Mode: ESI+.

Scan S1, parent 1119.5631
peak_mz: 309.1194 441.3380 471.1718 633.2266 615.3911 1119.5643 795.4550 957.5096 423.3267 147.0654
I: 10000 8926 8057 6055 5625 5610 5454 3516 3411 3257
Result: Likely formula C54H86O24 ([M+H]+, ion C54H87O24+). Estimated probability 0.96.
Peak assignments: m/z 147.0654 C6H11O4+; m/z 309.1194 C12H21O9+; m/z 423.3267 C29H43O2+; m/z 441.3380 C29H45O3+; m/z 471.1718 C18H31O14+; m/z 633.2266 C24H41O19+; m/z 795.4550 C42H67O14+; m/z 957.5096 C48H77O19+; m/z 1119.5643 precursor

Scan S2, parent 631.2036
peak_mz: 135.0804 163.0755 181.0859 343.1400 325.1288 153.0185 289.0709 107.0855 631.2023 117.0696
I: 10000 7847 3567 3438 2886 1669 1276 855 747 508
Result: Best formula C31H34O14 as [M+H]+; not identified further.
Peak assignments: m/z 107.0855 C8H11+; m/z 117.0696 C9H9+; m/z 135.0804 C9H11O+; m/z 153.0185 C7H5O4+; m/z 163.0755 C10H11O2+; m/z 181.0859 C10H13O3+; m/z 289.0709 C15H13O6+; m/z 325.1288 C16H21O7+; m/z 343.1400 C16H23O8+; m/z 631.2023 precursor

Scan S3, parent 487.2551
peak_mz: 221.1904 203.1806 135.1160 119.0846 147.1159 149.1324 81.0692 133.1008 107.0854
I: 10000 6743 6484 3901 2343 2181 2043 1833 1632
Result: The ion is C24H39O10+. Estimated probability 0.99.
Peak assignments: m/z 81.0692 C6H9+; m/z 107.0854 C8H11+; m/z 133.1008 C10H13+; m/z 149.1324 C11H17+; m/z 203.1806 C15H23+; m/z 221.1904 C15H25O+

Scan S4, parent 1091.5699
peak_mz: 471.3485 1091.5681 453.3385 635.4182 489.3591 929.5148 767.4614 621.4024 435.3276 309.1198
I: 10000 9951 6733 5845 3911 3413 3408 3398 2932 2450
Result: The ion is C53H87O23+. Estimated probability 0.98.
Peak assignments: m/z 309.1198 C12H21O9+; m/z 435.3276 C30H43O2+; m/z 453.3385 C30H45O3+; m/z 471.3485 C30H47O4+; m/z 489.3591 C30H49O5+; m/z 621.4024 C35H57O9+; m/z 635.4182 C36H59O9+; m/z 767.4614 C41H67O13+; m/z 929.5148 C47H77O18+; m/z 1091.5681 precursor

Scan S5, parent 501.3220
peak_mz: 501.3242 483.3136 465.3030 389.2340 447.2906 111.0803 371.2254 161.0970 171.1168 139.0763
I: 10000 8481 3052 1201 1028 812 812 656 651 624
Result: The ion is C30H45O6+. Estimated probability 1.00.
Peak assignments: m/z 111.0803 C7H11O+; m/z 139.0763 C8H11O2+; m/z 161.0970 C11H13O+; m/z 171.1168 C13H15+; m/z 389.2340 C23H33O5+; m/z 447.2906 C30H39O3+ loss of 3 H2O; m/z 465.3030 C30H41O4+ loss of 2 H2O; m/z 483.3136 C30H43O5+ loss of H2O; m/z 501.3242 precursor

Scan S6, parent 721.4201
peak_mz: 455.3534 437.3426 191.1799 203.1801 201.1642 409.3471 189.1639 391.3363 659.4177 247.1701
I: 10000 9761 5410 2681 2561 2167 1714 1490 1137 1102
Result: Likely formula C39H60O12 ([M+H]+, ion C39H61O12+). Class: Prenol lipids. Estimated probability 0.92.
Peak assignments: m/z 189.1639 C14H21+; m/z 191.1799 C14H23+; m/z 201.1642 C15H21+; m/z 203.1801 C15H23+; m/z 247.1701 C16H23O2+; m/z 391.3363 C29H43+; m/z 409.3471 C29H45O+; m/z 437.3426 C30H45O2+; m/z 455.3534 C30H47O3+; m/z 659.4177 C38H59O9+ loss of CH2O3

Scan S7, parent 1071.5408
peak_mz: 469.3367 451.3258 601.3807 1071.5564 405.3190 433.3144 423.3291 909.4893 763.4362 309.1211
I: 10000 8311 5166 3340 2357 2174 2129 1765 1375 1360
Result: The ion is C53H83O22+. Estimated probability 0.91.
Peak assignments: m/z 451.3258 C23H47O8+; m/z 469.3367 C23H49O9+; m/z 601.3807 C28H57O13+; m/z 763.4362 C34H67O18+

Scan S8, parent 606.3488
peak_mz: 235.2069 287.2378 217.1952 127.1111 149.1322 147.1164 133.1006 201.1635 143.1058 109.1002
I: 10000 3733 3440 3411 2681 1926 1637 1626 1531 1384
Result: Likely formula C29H48O12 ([M+NH4]+, ion C29H52NO12+). Estimated probability 0.95.
Peak assignments: m/z 127.1111 C8H15O+; m/z 133.1006 C10H13+; m/z 147.1164 C11H15+; m/z 149.1322 C11H17+; m/z 201.1635 C15H21+; m/z 217.1952 C16H25+; m/z 235.2069 C16H27O+; m/z 287.2378 C20H31O+

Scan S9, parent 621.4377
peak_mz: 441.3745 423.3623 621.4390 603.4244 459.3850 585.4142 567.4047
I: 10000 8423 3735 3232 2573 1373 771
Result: The ion is C36H61O8+. Estimated probability 0.97.
Peak assignments: m/z 423.3623 C30H47O+; m/z 441.3745 C30H49O2+; m/z 459.3850 C30H51O3+; m/z 567.4047 C36H55O5+ loss of 3 H2O; m/z 585.4142 C36H57O6+ loss of 2 H2O; m/z 603.4244 C36H59O7+ loss of H2O; m/z 621.4390 precursor

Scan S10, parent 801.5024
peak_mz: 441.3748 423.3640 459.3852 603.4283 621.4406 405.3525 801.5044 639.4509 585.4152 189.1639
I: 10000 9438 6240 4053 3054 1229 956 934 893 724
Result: The ion is C42H73O14+. Estimated probability 0.97.
Peak assignments: m/z 189.1639 C14H21+; m/z 405.3525 C30H45+; m/z 423.3640 C30H47O+; m/z 441.3748 C30H49O2+; m/z 459.3852 C30H51O3+; m/z 603.4283 C36H59O7+; m/z 639.4509 C36H63O9+; m/z 801.5044 precursor

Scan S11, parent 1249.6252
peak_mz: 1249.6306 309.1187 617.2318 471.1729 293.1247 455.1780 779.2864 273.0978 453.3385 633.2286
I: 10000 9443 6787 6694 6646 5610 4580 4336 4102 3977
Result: The ion is C60H97O27+. Estimated probability 0.96.
Peak assignments: m/z 273.0978 C12H17O7+; m/z 293.1247 C12H21O8+; m/z 309.1187 C12H21O9+; m/z 453.3385 C30H45O3+; m/z 779.2864 C30H51O23+; m/z 1249.6306 precursor

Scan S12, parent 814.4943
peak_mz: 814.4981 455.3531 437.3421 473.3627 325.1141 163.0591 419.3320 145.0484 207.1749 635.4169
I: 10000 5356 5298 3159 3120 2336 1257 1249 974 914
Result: Likely formula C42H68O14 ([M+NH4]+, ion C42H72NO14+). Class: Prenol lipids. Estimated probability 0.97.
Peak assignments: m/z 207.1749 C14H23O+; m/z 325.1141 C12H21O10+; m/z 419.3320 C30H43O+; m/z 437.3421 C30H45O2+; m/z 455.3531 C30H47O3+; m/z 473.3627 C30H49O4+; m/z 635.4169 C36H59O9+; m/z 814.4981 precursor

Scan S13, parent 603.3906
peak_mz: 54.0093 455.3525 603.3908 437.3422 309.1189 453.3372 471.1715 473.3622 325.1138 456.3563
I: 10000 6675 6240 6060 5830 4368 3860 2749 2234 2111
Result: The ion is C35H55O8+. Estimated probability 0.92.
Peak assignments: m/z 437.3422 C30H45O2+; m/z 453.3372 C30H45O3+; m/z 455.3525 C30H47O3+; m/z 473.3622 C30H49O4+; m/z 603.3908 precursor

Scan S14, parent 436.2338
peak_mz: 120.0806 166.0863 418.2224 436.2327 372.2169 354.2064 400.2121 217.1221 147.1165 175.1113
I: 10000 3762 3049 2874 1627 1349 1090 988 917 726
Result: Likely formula C23H33NO7 ([M+H]+, ion C23H34NO7+). Estimated probability 0.92.
Peak assignments: m/z 120.0806 C8H10N+; m/z 147.1165 C11H15+; m/z 166.0863 C9H12NO2+; m/z 175.1113 C12H15O+; m/z 217.1221 C14H17O2+; m/z 354.2064 C22H28NO3+ loss of CH6O4; m/z 372.2169 C22H30NO4+ loss of CH2O2 + H2O; m/z 400.2121 C23H30NO5+ loss of 2 H2O; m/z 418.2224 C23H32NO6+ loss of H2O; m/z 436.2327 precursor

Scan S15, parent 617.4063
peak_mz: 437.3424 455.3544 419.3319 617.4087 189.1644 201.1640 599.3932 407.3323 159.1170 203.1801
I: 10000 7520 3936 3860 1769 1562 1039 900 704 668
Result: The ion is C36H57O8+. Estimated probability 0.99.
Peak assignments: m/z 159.1170 C12H15+; m/z 189.1644 C14H21+; m/z 201.1640 C15H21+; m/z 203.1801 C15H23+; m/z 407.3323 C29H43O+; m/z 419.3319 C30H43O+; m/z 437.3424 C30H45O2+; m/z 455.3544 C30H47O3+; m/z 599.3932 C36H55O7+ loss of H2O; m/z 617.4087 precursor

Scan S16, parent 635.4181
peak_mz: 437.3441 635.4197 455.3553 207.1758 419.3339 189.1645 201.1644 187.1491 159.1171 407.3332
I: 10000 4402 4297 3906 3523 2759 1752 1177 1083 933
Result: The ion is C36H59O9+. Class: Prenol lipids. Estimated probability 1.00.
Peak assignments: m/z 159.1171 C12H15+; m/z 187.1491 C14H19+; m/z 189.1645 C14H21+; m/z 201.1644 C15H21+; m/z 207.1758 C14H23O+; m/z 407.3332 C29H43O+; m/z 437.3441 C30H45O2+; m/z 635.4197 precursor

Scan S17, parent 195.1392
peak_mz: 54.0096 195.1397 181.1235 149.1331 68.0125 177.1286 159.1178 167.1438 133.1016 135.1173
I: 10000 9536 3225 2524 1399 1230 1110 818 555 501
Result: The ion is C12H19O2+. Estimated probability 0.99.
Peak assignments: m/z 133.1016 C10H13+ loss of C2H6O2; m/z 135.1173 C10H15+ loss of C2H4O2; m/z 149.1331 C11H17+ loss of CH2O2; m/z 159.1178 C12H15+ loss of 2 H2O; m/z 167.1438 C11H19O+ loss of CO; m/z 177.1286 C12H17O+ loss of H2O; m/z 181.1235 C11H17O2+ loss of CH2; m/z 195.1397 precursor

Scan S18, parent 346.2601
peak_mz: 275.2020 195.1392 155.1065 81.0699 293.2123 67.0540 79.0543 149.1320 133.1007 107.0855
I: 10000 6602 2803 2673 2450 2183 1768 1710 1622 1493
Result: The ion is C18H36NO5+. Estimated probability 1.00.
Peak assignments: m/z 67.0540 C5H7+; m/z 79.0543 C6H7+; m/z 81.0699 C6H9+; m/z 107.0855 C8H11+; m/z 133.1007 C10H13+; m/z 149.1320 C11H17+; m/z 155.1065 C9H15O2+; m/z 275.2020 C18H27O2+ loss of H9NO3; m/z 293.2123 C18H29O3+ loss of 2 H2O + NH3

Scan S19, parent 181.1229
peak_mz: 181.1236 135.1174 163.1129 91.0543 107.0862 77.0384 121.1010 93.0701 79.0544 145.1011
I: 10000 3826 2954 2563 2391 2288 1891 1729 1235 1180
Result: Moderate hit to Dihydroactinidiolide, CC1(C)CCCC2(C)OC(=O)C=C12; C11H16O2 as [M+H]+. The formula is firmer than the structure. Co-elutes with S17, which gives this ion as a fragment: possibly formed in the source.
Peak assignments: m/z 77.0384 C6H5+; m/z 79.0544 C6H7+; m/z 91.0543 C7H7+ loss of C4H10O2; m/z 93.0701 C7H9+ loss of C4H8O2; m/z 107.0862 C8H11+ loss of C3H6O2; m/z 121.1010 C9H13+ loss of C2H4O2; m/z 135.1174 C10H15+ loss of CH2O2; m/z 145.1011 C11H13+ loss of 2 H2O; m/z 163.1129 C11H15O+ loss of H2O; m/z 181.1236 precursor

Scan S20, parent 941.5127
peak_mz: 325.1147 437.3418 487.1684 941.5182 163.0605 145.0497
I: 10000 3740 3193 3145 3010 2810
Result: The ion is C48H77O18+. Estimated probability 0.96.
Peak assignments: m/z 145.0497 C6H9O4+; m/z 163.0605 C6H11O5+; m/z 325.1147 C12H21O10+; m/z 437.3418 C30H45O2+; m/z 941.5182 precursor
